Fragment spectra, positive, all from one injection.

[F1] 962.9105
LARGE: 81.071 [C6H9+], 83.086 [C6H11+], 85.102 [C6H13+], 95.086 [C7H11+], 97.102 [C7H13+], 109.102 [C8H13+], 577.518, 662.538, 663.627, 689.643 | SMALL: 111.117 [C8H15+], 123.117 [C9H15+], 239.237, 265.253 [C18H33O+], 551.503, 579.533, 661.537, 661.623
Interpretation: [M+NH4]+ of TG 58:1, C61H116O6 (rule-based lipid annotation). Retention 2167 s.

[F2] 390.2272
LARGE: 107.049 [C7H7O+], 133.065 [C9H9O+], 147.080 [C10H11O+], 163.075 [C10H11O2+] | SMALL: 91.055, 105.070 [C8H9+], 109.065 [C7H9O+], 116.968, 119.086 [C9H11+], 121.065 [C8H9O+], 135.080 [C9H11O+], 145.064 [C10H9O+], 159.081, 165.091 [C10H13O2+], 181.086 [C10H13O3+], 207.102 [C12H15O3+]
Interpretation: Ion formula C22H32NO5+; adduct and structure open. Retention 2252 s.

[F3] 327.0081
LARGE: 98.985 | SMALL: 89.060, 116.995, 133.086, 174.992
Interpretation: Ion formula C9H19Cl3O4P+; adduct and structure open. Likely class: Organic phosphoric acids and derivatives. Retention 2689 s.
Structure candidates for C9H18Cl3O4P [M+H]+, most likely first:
0.28 Tris(1-chloro-2-propyl)phosphate, CC(CCl)OP(=O)(OC(C)CCl)OC(C)CCl
0.05 bis(1-chloropropan-2-yl) 2-chloropropyl phosphate, CC(Cl)COP(=O)(OC(C)CCl)OC(C)CCl
0.04 Tris(2-chloropropyl) phosphate, CC(Cl)COP(=O)(OCC(C)Cl)OCC(C)Cl
0.63 none of these

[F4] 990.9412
LARGE: 81.071 [C6H9+], 95.086 [C7H11+], 97.102 [C7H13+], 109.101 [C8H13+], 577.515, 579.533, 689.635 [C44H83NO4+•], 690.597, 691.656, 706.596, 717.679 [C47H89O4+] | SMALL: 83.086 [C6H11+], 85.102 [C6H13+], 111.117 [C8H15+], 226.951, 239.235, 605.552 [C39H73O4+], 705.578
Interpretation: Ion formula C63H124NO6+; adduct and structure open. Retention 2201 s.

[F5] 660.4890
LARGE: 85.102 [C6H13+], 89.060 [C4H9O2+], 133.086 [C6H13O3+] | SMALL: 80.949, 177.111, 230.196, 262.923, 367.695, 496.531, 509.333, 512.817
Interpretation: Ion C32H70NO12+, likely [M+NH4]+ of C32H66O12; structure open. Retention 2701 s.
Structure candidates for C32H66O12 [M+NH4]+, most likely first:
0.47 CCCCCCCCCCOCCOCCOCCOCCOCCOCCOCCOCCOCCOCCOCCO
0.53 none of these

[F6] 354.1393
LARGE: 89.060 [C4H9O2+], 103.076 [C5H11O2+], 354.139 [C13H24NO10+ (precursor)] | SMALL: 79.933, 85.102 [C6H13+], 87.045 [C4H7O2+], 101.097 [C6H13O+], 186.907
Interpretation: Level 4: C13H24NO10+. Retention 2734 s.

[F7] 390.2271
LARGE: 107.049 [C7H7O+], 133.065 [C9H9O+], 147.080 [C10H11O+], 163.075 [C10H11O2+] | SMALL: 91.055, 105.070 [C8H9+], 109.065, 116.968, 121.065 [C8H9O+], 135.080 [C9H11O+], 145.065 [C10H9O+], 159.080, 165.091, 181.086 [C10H13O3+], 196.040, 207.101 [C12H15O3+]
Interpretation: Ion formula C22H32NO5+; adduct and structure open. Retention 2196 s.

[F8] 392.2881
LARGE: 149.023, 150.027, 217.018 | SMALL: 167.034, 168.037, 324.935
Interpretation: Unknown. Retention 2351 s.

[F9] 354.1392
LARGE: 89.060 [C4H9O2+], 103.076 [C5H11O2+], 354.139 [C13H24NO10+ (precursor)] | SMALL: 85.102 [C6H13+], 87.045 [C4H7O2+], 119.071 [C5H11O3+], 134.090, 161.900, 227.051
Interpretation: Precursor ion composition C13H24NO10+; no structure assigned. Retention 2690 s.

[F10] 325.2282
LARGE: 81.071 [C6H9+], 83.086 [C6H11+], 85.102 [C6H13+], 86.097 [C5H12N+], 91.055 [C7H7+ benzyl/tropylium], 95.086 [C7H11+], 97.102 [C7H13+], 107.086 [C8H11+], 109.102 [C8H13+], 121.101 [C9H13+], 135.117 [C10H15+], 139.112 [C9H15O+], 149.132 [C11H17+], 163.148 [C12H19+], 233.164, 247.242, 265.253, 325.229 [C21H29N2O+ (precursor)]
Interpretation: Best structure, with high confidence: Denatonium, CC[N+](CC)(CC(=O)Nc1c(C)cccc1C)Cc1ccccc1 (C21H29N2O, [M]+). Retention 2361 s.
Structure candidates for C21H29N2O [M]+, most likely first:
0.95 Denatonium, CC[N+](CC)(CC(=O)Nc1c(C)cccc1C)Cc1ccccc1
0.05 none of these

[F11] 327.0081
LARGE: 98.985 | SMALL: 89.060, 116.995, 133.086, 174.992 [C3H9ClO4P+]
Interpretation: Ion formula C9H19Cl3O4P+; adduct and structure open. Retention 2741 s.
Structure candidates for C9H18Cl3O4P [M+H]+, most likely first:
0.28 Tris(1-chloro-2-propyl)phosphate, CC(CCl)OP(=O)(OC(C)CCl)OC(C)CCl
0.05 bis(1-chloropropan-2-yl) 2-chloropropyl phosphate, CC(Cl)COP(=O)(OC(C)CCl)OC(C)CCl
0.04 Tris(2-chloropropyl) phosphate, CC(Cl)COP(=O)(OCC(C)Cl)OCC(C)Cl
0.63 none of these

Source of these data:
Sample origin: Homo sapiens
Acquired on: Exactive (Thermo Scientific)
Extract: chloroform/methanol
Treatment: palmitate
Strain: HepG2
Material: hepatoma cells
Title: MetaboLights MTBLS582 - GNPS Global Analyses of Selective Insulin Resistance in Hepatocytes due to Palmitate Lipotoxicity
